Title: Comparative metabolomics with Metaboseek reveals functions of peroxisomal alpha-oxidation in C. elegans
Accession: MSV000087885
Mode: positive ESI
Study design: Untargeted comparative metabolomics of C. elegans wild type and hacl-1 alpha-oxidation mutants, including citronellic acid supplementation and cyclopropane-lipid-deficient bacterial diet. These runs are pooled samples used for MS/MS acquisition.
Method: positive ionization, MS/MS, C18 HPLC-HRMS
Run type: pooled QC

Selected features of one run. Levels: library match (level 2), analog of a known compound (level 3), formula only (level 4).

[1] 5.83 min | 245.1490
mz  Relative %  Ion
60.0449  4
61.0111  6
72.0446  11  C3H6NO+
84.0808  4  C5H10N+
85.8640  2
86.0965  34  C5H12N+
100.0392  7  C4H6NO2+
128.1066  100  C7H14NO+
137.0705  2
143.1176  12  C7H15N2O+
145.1331  15  C7H17N2O+
151.1226  11  C9H15N2+ loss of C2H6O4
168.1013  14  C9H14NO2+ loss of C2H7NO2
179.1232  2
181.0965  8  C9H13N2O2+ loss of C2H8O2
185.1281  48  C9H17N2O2+ loss of C2H4O2
186.1121  6  C9H16NO3+ loss of C2H5NO
203.1391  4
211.0951  2
227.1207  15
227.1384  62  C11H19N2O3+ loss of H2O
245.1486  6  C11H21N2O4+ (precursor)
Call: Ion C11H21N2O4+, likely [M+H]+ of C11H20N2O4; structure open. Likely class: Fatty Acyls.
Chance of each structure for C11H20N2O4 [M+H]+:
  CC(=O)NCCCCCNC(=O)CCC(=O)O (in silico): 0.22
  not listed: 0.78

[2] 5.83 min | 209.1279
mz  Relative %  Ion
70.0653  2  C4H8N+
78.1052  1
94.1161  1
135.0923  1
149.1069  14  C9H13N2+ loss of C2H4O2
177.1015  1
179.1297  1
179.8581  1
181.0966  1
191.1173  36  C11H15N2O+ loss of H2O
209.1279  100  C11H17N2O2+ (precursor)
Call: The ion is C11H17N2O2+.

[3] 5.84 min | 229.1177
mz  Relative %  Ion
55.0547  4  C4H7+
72.0811  100  C4H10N+
84.0445  71  C4H6NO+
118.0859  64  C5H12NO2+
138.0910  7  C8H12NO+ loss of C2H5NO3
155.1176  6  C8H15N2O+ loss of C2H2O3
183.1124  80  C9H15N2O2+ loss of CH2O2
229.1178  8  C10H17N2O4+ (precursor)
Call: The ion is C10H17N2O4+. Likely class: Carboxylic acids and derivatives.

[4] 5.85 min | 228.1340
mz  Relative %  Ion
58.0440  3
68.9627  3
84.0808  4  C5H10N+
85.0397  6  C3H5N2O+
86.0966  7  C5H12N+
113.0343  15  C4H5N2O2+
141.1019  25  C7H13N2O+ loss of C3H5NO2
155.0786  4
169.0968  54  C8H13N2O2+ loss of C2H5NO
179.0661  4
179.1194  4
179.1280  3
193.0854  7
211.0758  4
211.1071  100  C10H15N2O3+ loss of NH3
Call: Ion C10H18N3O3+, likely [M+H]+ of C10H17N3O3; structure open. Likely class: Carboxylic acids and derivatives.
Chance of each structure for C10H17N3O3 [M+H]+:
  Cordycedipeptide A, CCC(C)C1NC(=O)C(CC(N)=O)NC1=O: 0.39
  CC(C)CC1NC(=O)C(CC(N)=O)NC1=O: 0.20
  not listed: 0.41

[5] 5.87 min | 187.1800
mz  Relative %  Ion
57.0703  10  C4H9+
72.0810  3
85.0648  12  C5H9O+
86.0965  100  C5H12N+
103.1228  14  C5H15N2+ loss of C5H8O
114.0911  4
170.1534  29  C10H20NO+ loss of NH3
187.1800  42  C10H23N2O+ (precursor)
Call: Ion C10H23N2O+, likely [M+H]+ of C10H22N2O; structure open.
Chance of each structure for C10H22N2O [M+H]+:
  C5:0 Cadaverine, CCCCC(=O)NCCCCCN (in silico): 0.06
  N-(5-aminopentyl)-3-methylbutanamide, CC(C)CC(=O)NCCCCCN (in silico): 0.05
  not listed: 0.89

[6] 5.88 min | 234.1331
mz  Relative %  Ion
69.0338  2  C4H5O+
69.0703  3  C5H9+
85.0649  3  C5H9O+
86.0601  100  C4H8NO+
87.0441  10  C4H7O2+ (*CCCC(=O)O)
88.0393  4
95.0491  3  C6H7O+
103.0751  4  C5H11O2+ (*C(O)C(C)(C)CO)
104.0704  34  C4H10NO2+ (*NCCCC(=O)O)
112.0389  5  C5H6NO2+
130.0495  7  C5H8NO3+ (*C(=O)NCCCC(=O)O)
144.1018  2
180.1013  2  C10H14NO2+ loss of 3 H2O
198.1120  8  C10H16NO3+ loss of 2 H2O
216.1224  8  C10H18NO4+ loss of H2O
234.1329  20  C10H20NO5+ (precursor)
Call: Level 2: Hopantenic acid | C10H19NO5 | [M+H]+ | CC(C)(CO)C(O)C(=O)NCCCC(=O)O Stereochemistry is not determined. Class: Organic acids and derivatives > Carboxylic acids and derivatives.

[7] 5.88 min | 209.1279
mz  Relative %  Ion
59.9827  1
68.9228  1
70.0654  2  C4H8N+
102.8920  1
112.9685  1
120.1605  1
124.0733  1
124.0923  1
126.0530  1
149.1070  10  C9H13N2+ loss of C2H4O2
177.1023  2  C10H13N2O+ loss of CH4O
191.1175  26  C11H15N2O+ loss of H2O
198.0703  1
209.1280  100  C11H17N2O2+ (precursor)
Call: The ion is C11H17N2O2+.

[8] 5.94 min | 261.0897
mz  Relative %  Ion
56.0500  27
61.0111  10
84.0445  75  C4H6NO+ (*C1CCC(=O)N1)
86.0966  2  C5H12N+
102.0548  4  C4H8NO2+
104.0527  36  C4H10NS+
122.0597  2  C7H8NO+
130.0497  10  C5H8NO3+
133.0314  25  C5H9O2S+ (*C(CCSC)C(=O)O)
139.0863  2  C7H11N2O+
150.0580  99  C5H12NO2S+ (*NC(CCSC)C(=O)O)
167.0811  100  C8H11N2O2+ loss of C2H6O2S
195.0757  5  C9H11N2O3+ loss of CH6OS
213.0864  61  C9H13N2O4+ loss of CH4S
215.0844  8  C9H15N2O2S+ loss of CH2O2
261.0896  7  C10H17N2O4S+ (precursor)
Call: [M+H]+ of PyroGlu-Met (C10H16N2O4S); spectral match. CSCCC(NC(=O)C1CCC(=O)N1)C(=O)O. Belongs to Carboxylic acids and derivatives.

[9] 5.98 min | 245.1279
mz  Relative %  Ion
56.0499  8  C3H6N+
70.0655  19  C4H8N+
72.0812  7  C4H10N+
82.0653  15  C5H8N+
86.0601  7  C4H8NO+
86.0965  57  C5H12N+
109.0955  8
128.0704  11  C6H10NO2+
135.0932  8
155.0798  7
156.0805  47  C11H10N+ loss of C3H7NO2
158.0594  34  C10H8NO+ loss of C4H9NO
170.0956  7  C12H12N+ loss of C2H5NO2
179.1206  10
179.1292  12
181.0966  21  C9H13N2O2+ loss of C5H4
182.0960  100  C13H12N+ loss of CH5NO2
184.1117  38  C13H14N+ loss of CH3NO2
199.1223  44  C13H15N2+ loss of CH2O2
227.1175  14  C14H15N2O+ loss of H2O
228.1012  96  C14H14NO2+ loss of NH3
245.1281  31  C14H17N2O2+ (precursor)
Call: The ion is C14H17N2O2+.

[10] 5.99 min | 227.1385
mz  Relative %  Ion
69.0701  1  C5H9+
73.9528  1
95.0603  22  C5H7N2+
109.0758  1  C6H9N2+
113.0705  4  C5H9N2O+
123.0912  1  C7H11N2+
151.0862  1
167.0812  2  C8H11N2O2+ loss of C3H8O
209.0914  5
209.1278  19  C11H17N2O2+ loss of H2O
213.0865  5
227.1382  100  C11H19N2O3+ (precursor)
Call: Ion C11H19N2O3+, likely [M+H]+ of C11H18N2O3; structure open.

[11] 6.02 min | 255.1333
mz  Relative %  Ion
59.0496  19  C3H7O+
84.0809  2
101.0595  100  C5H9O2+
155.0810  4
195.1123  4  C10H15N2O2+ loss of C2H4O2
237.1227  28  C12H17N2O3+ loss of H2O
255.1331  98  C12H19N2O4+ (precursor)
Call: The ion is C12H19N2O4+.

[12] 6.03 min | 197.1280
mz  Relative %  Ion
62.0810  2
63.9208  2
70.0654  3  C4H8N+
84.0445  8  C4H6NO+
84.0808  4  C5H10N+
86.0965  5  C5H12N+
97.0759  9  C5H9N2+
98.0961  2  C6H12N+ loss of C4H5NO2
123.0913  5  C7H11N2+ loss of C3H6O2
129.0655  3  C5H9N2O2+ loss of C5H8
133.9032  2
137.1068  8  C8H13N2+ loss of C2H4O2
144.8295  2
151.1225  4  C9H15N2+ loss of CH2O2
165.1020  15  C9H13N2O+ loss of CH4O
179.1175  35  C10H15N2O+ loss of H2O
197.1280  100  C10H17N2O2+ (precursor)
Call: The ion is C10H17N2O2+.

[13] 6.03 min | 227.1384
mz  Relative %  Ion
61.0111  14
70.0656  7  C4H8N+
84.0809  17  C5H10N+
86.0966  11  C5H12N+
88.0980  4
92.9520  4
95.0604  28  C5H7N2+
103.1110  4  C6H15O+
109.0759  7  C6H9N2+
113.0709  5  C5H9N2O+
123.0914  12  C7H11N2+
144.0474  6
151.0866  6  C8H11N2O+ loss of C3H8O2
151.1227  38  C9H15N2+ loss of C2H4O3
167.0808  8  C8H11N2O2+ loss of C3H8O
169.2112  5
179.1030  6
179.1243  5
181.1330  6  C10H17N2O+ loss of CH2O2
209.0918  21
209.1280  11  C11H17N2O2+ loss of H2O
227.1387  100  C11H19N2O3+ (precursor)
Call: The ion is C11H19N2O3+.
Chance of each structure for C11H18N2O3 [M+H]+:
  CCC(C(=O)O)C(CO)Cc1cncn1C: 0.16
  not listed: 0.84

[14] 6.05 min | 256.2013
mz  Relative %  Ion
59.0495  9  C3H7O+
63.0325  4
72.0809  5  C4H10N+
84.0808  17  C5H10N+
85.8690  6
86.0966  6  C5H12N+
101.0596  22  C5H9O2+
102.0628  15
114.0912  6  C6H12NO+
116.0360  4
126.0522  7
143.1175  27  C7H15N2O+
144.8446  4
155.0938  6
169.1988  5
179.1089  6
197.1644  61  C11H21N2O+ loss of C2H5NO
214.1910  21  C11H24N3O+ loss of C2H2O
238.1255  9
238.1906  7  C13H24N3O+ loss of H2O
239.1743  14  C13H23N2O2+ loss of NH3
256.2011  100  C13H26N3O2+ (precursor)
Call: Tentative composition C13H26N3O2+.

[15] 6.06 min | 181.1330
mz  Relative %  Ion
69.0702  5  C5H9+
70.0654  2
82.0653  34  C5H8N+ loss of C5H9NO
84.0809  60  C5H10N+ loss of C5H7NO
86.0964  6  C5H12N+ loss of C5H5NO
96.0443  5  C5H6NO+ loss of C5H11N
100.0755  3
108.0441  100  C6H6NO+ loss of C4H11N
112.0753  3
136.1117  3
146.0960  6  C10H12N+ loss of H2O + NH3
163.1225  3
164.1066  56  C10H14NO+ loss of NH3
181.1330  40  C10H17N2O+ (precursor)
Call: The ion is C10H17N2O+.

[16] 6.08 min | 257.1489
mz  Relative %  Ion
84.0808  2  C5H10N+
99.0438  2
99.0916  29  C5H11N2+
113.0595  2  C6H9O2+
115.8472  1
117.0291  1
122.1622  1
124.0998  2
124.1057  2
127.0388  7  C6H7O3+
147.8818  1
153.1019  2  C8H13N2O+
155.0820  2  C7H11N2O2+
179.0609  2
179.0831  2
179.1172  9  C10H15N2O+ loss of C2H6O3
179.1259  3
207.1122  12  C11H15N2O2+ loss of CH6O2
225.1226  43  C11H17N2O3+ loss of CH4O
229.0078  3
239.1378  6  C12H19N2O3+ loss of H2O
257.1488  100  C12H21N2O4+ (precursor)
Call: The ion is C12H21N2O4+.

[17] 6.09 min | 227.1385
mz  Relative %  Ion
86.0965  3
95.0602  3
153.0655  6  C7H9N2O2+ loss of C4H10O
209.1279  100  C11H17N2O2+ loss of H2O
227.1383  18  C11H19N2O3+ (precursor)
Call: Ion C11H19N2O3+, likely [M+H]+ of C11H18N2O3; structure open.
Chance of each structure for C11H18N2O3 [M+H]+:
  O=C(O)CCCC1CCC2NC(=O)NC2C1: 0.11
  1-(3,5-dimethoxypyrazin-2-yl)-3-methylbutan-1-ol, COc1cnc(C(O)CC(C)C)c(OC)n1: 0.05
  O=C(O)CCCC1CCCC2NC(=O)NC12: 0.05
  Cyclo-(L-Pro-4-OH-Leu), CC(C)(O)CC1NC(=O)C2CCCN2C1=O: 0.04
  not listed: 0.75

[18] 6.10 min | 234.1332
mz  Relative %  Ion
69.0340  7  C4H5O+
84.0445  7  C4H6NO+
85.0648  6  C5H9O+
86.0601  55  C4H8NO+
86.0966  16
94.1190  6
103.0752  7  C5H11O2+
104.0704  100  C4H10NO2+
112.0392  6  C5H6NO2+
114.0546  6
124.0753  10
130.0495  25  C5H8NO3+
131.0702  5  C6H11O3+
142.0864  6
156.0763  12
179.0608  10
179.1256  7
184.1643  6
188.1277  9
198.1119  28  C10H16NO3+ loss of 2 H2O
216.1228  53  C10H18NO4+ loss of H2O
234.1328  29  C10H20NO5+ (precursor)
Call: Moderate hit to Hopantenic acid, C(O)(C(=O)NCCCC(=O)O)C(C)(C)CO; C10H19NO5 as [M+H]+. The formula is firmer than the structure. Class: Carboxylic acids and derivatives.

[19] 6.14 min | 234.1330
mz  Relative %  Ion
55.0547  2  C4H7+
59.0496  3  C3H7O+
71.0858  3  C5H11+
72.0447  8  C3H6NO+
81.0700  5  C6H9+
83.0857  5  C6H11+
90.0550  100  C3H8NO2+
98.0235  7  C4H4NO2+
99.0803  9  C6H11O+
109.0645  13  C7H9O+
116.0340  10  C4H6NO3+
117.0907  2  C6H13O2+
138.0910  11  C8H12NO+ loss of C2H8O4
156.1016  4  C8H14NO2+ loss of C2H6O3
180.1014  2
198.1119  26  C10H16NO3+ loss of 2 H2O
216.1225  20  C10H18NO4+ loss of H2O
234.1328  18  C10H20NO5+ (precursor)
Call: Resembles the [M+H]+ spectrum of pantothenic acid (CC(C)(CO)C(O)C(=O)NCCC(=O)O, m/z 220.1179); the precursor differs by +CH2. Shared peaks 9, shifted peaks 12. So [M+H]+ of C10H19NO5. Likely change: one more CH2 (methylated form or homolog). The link is tentative.

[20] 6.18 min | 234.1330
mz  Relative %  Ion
55.0547  3  C4H7+
59.0496  2  C3H7O+
71.0858  3  C5H11+
72.0447  7  C3H6NO+
81.0700  4  C6H9+
83.0858  5  C6H11+
90.0550  100  C3H8NO2+
98.0236  7  C4H4NO2+
99.0804  8  C6H11O+
104.0705  3  C4H10NO2+
109.0646  13  C7H9O+
116.0340  9  C4H6NO3+
138.0911  9  C8H12NO+ loss of C2H8O4
156.1015  4  C8H14NO2+ loss of C2H6O3
180.1016  4
198.1120  26  C10H16NO3+ loss of 2 H2O
216.1227  21  C10H18NO4+ loss of H2O
234.1331  20  C10H20NO5+ (precursor)
Call: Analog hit: pantothenic acid | CC(C)(CO)C(O)C(=O)NCCC(=O)O | [M+H]+ | delta +14.0157 | +CH2. (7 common, 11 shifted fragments) Ion C10H20NO5+, neutral C10H19NO5. Treat the relationship as a lead only.

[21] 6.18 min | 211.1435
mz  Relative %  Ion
84.0809  1
141.1019  1
151.1226  30  C9H15N2+ loss of C2H4O2
165.1385  1
171.0563  1
179.1174  10  C10H15N2O+ loss of CH4O
193.1331  56  C11H17N2O+ loss of H2O
211.1435  100  C11H19N2O2+ (precursor)
Call: The ion is C11H19N2O2+.

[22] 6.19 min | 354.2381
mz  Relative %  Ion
64.9767  3
86.0965  21  C5H12N+
101.0518  4
103.0753  5  C5H11O2+
116.0142  5
124.0461  4
124.1126  3  C8H14N+
251.1379  4  C13H19N2O3+
269.1488  35  C13H21N2O4+ loss of C5H11N
336.9137  4
354.2381  100  C18H32N3O4+ (precursor)
Call: Ion C18H32N3O4+, likely [M+H]+ of C18H31N3O4; structure open.
Chance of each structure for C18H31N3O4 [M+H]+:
  O=C1CNC2CCC(CC(=O)NCCN3CCCCC3)OC2COC1 (in silico): 0.20
  not listed: 0.80

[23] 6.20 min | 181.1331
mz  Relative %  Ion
70.0654  2
76.9032  1
108.0441  2
121.0756  3  C7H9N2+ loss of C3H8O
149.1070  70  C9H13N2+ loss of CH4O
152.0945  2
152.1065  8  C9H14NO+ loss of CH3N
164.1067  20  C10H14NO+ loss of NH3
179.1330  2
181.1331  100  C10H17N2O+ (precursor)
Call: Ion C10H17N2O+, likely [M+H]+ of C10H16N2O; structure open.

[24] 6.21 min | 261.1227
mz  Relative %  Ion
70.0655  100  C4H8N+ pyrrolinium (proline/pyrrolidine immonium)
98.0600  7  C5H8NO+
107.0490  25  C7H7O+ hydroxybenzyl
113.0707  2  C5H9N2O+
136.0754  60  C8H10NO+ tyrosine immonium
147.0438  5  C9H7O2+
154.0734  4
155.0811  16  C7H11N2O2+ (*C1NC(=O)C2CCCN2C1=O)
188.1068  2  C12H14NO+ loss of C2H3NO2
233.1279  12  C13H17N2O2+ loss of CO
261.1227  83  C14H17N2O3+ (precursor)
Call: [M+H]+, C14H16N2O3, O=C1NC(Cc2ccc(O)cc2)C(=O)N2CCCC12, cyclo(tyrosyl-prolyl) [level 2] No standard was run, so an isomer is possible. (Organic acids and derivatives > Carboxylic acids and derivatives)

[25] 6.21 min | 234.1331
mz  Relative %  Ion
65.9533  6
72.0447  7  C3H6NO+
75.9961  6
85.8699  7
86.0600  6  C4H8NO+
86.0965  7  C5H12N+
90.0550  100  C3H8NO2+
98.0234  7  C4H4NO2+
99.0802  7  C6H11O+
109.0646  7  C7H9O+
116.0338  9  C4H6NO3+
138.0908  10  C8H12NO+ loss of C2H8O4
148.0215  6
179.0821  8
179.1349  10
179.1444  7
179.8731  7
198.1119  18  C10H16NO3+ loss of 2 H2O
201.9759  6
205.8195  7
216.1224  23  C10H18NO4+ loss of H2O
234.1330  23  C10H20NO5+ (precursor)
Call: Ion C10H20NO5+, likely [M+H]+ of C10H19NO5; structure open.
Chance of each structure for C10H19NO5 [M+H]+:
  CC(O)C(C)(C)C(O)C(=O)NCCC(=O)O: 0.20
  CCC(C)(CO)C(O)C(=O)NCCC(=O)O (in silico): 0.10
  CC(C)(CCO)C(O)C(=O)NCCC(=O)O: 0.03
  not listed: 0.67
